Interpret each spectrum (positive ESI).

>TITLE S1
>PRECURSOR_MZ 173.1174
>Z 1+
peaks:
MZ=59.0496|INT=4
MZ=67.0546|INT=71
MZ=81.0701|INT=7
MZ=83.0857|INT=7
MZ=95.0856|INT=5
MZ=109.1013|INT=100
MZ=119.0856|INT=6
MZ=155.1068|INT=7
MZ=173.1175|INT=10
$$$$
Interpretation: Assigned ions: 155.1068 C9H15O2+, 109.1013 C8H13+, 81.0701 C6H9+, 67.0546 C5H7+. Ion formula C9H17O3+; adduct and structure open. RT 599 s.

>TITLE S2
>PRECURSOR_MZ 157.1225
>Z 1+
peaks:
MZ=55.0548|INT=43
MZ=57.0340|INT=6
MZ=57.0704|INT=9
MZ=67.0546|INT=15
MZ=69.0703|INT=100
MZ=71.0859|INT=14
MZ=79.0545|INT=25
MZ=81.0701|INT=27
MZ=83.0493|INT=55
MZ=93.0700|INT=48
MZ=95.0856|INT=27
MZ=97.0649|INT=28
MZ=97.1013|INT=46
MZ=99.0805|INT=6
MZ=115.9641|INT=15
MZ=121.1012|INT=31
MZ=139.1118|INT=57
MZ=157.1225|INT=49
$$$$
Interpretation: Ion formula C9H17O2+; adduct and structure open. RT 600 s.

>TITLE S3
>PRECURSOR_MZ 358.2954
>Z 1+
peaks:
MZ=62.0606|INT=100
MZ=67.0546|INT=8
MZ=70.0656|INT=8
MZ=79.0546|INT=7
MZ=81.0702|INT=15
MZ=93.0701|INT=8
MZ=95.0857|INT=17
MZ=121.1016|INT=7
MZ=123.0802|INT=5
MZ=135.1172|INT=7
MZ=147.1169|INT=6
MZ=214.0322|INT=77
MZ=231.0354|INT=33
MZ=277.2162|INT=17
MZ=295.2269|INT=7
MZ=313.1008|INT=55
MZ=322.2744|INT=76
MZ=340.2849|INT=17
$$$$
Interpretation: Ion formula C20H40NO4+; adduct and structure open. RT 602 s.

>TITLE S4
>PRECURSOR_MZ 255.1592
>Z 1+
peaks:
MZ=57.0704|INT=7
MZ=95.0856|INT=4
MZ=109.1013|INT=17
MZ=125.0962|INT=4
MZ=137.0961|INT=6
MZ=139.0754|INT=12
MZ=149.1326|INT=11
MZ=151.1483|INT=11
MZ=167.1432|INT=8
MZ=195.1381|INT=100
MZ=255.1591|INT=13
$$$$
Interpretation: Ion formula C14H23O4+; adduct and structure open. RT 608 s.

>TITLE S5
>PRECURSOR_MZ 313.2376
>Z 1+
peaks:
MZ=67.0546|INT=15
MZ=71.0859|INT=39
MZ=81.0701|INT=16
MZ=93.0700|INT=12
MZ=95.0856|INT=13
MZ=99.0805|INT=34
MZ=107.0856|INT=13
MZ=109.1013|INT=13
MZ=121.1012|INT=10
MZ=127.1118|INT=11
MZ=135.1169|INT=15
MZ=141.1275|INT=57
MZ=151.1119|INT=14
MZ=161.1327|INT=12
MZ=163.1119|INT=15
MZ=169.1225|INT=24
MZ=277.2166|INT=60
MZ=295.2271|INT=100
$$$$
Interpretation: Fragment formulas: 295.2271 C18H31O3+, 277.2166 C18H29O2+, 169.1225 C10H17O2+, 99.0805 C6H11O+, 81.0701 C6H9+, 71.0859 C5H11+. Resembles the [M+H]+ spectrum of FA 18:2;O (m/z 297.2424); the precursor differs by +O. (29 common, 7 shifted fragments) That gives C18H32O4 ([M+H]+). Most simply an extra oxygen (hydroxylated or oxidized form), position undetermined. The formula is firmer than the structure. RT 610 s.

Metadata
Source given for the study: 818|Bacteroides thetaiotaomicron
Mass spectrometer: Q Exactive
Study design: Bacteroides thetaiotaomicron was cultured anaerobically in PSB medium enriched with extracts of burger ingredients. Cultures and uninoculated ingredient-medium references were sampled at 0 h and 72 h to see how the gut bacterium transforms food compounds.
Treatment: Tomato extract
Time: 0 h
Method: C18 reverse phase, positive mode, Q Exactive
Extract: C18 SPE, methanol-water (1:1)
Medium: PSB
Project: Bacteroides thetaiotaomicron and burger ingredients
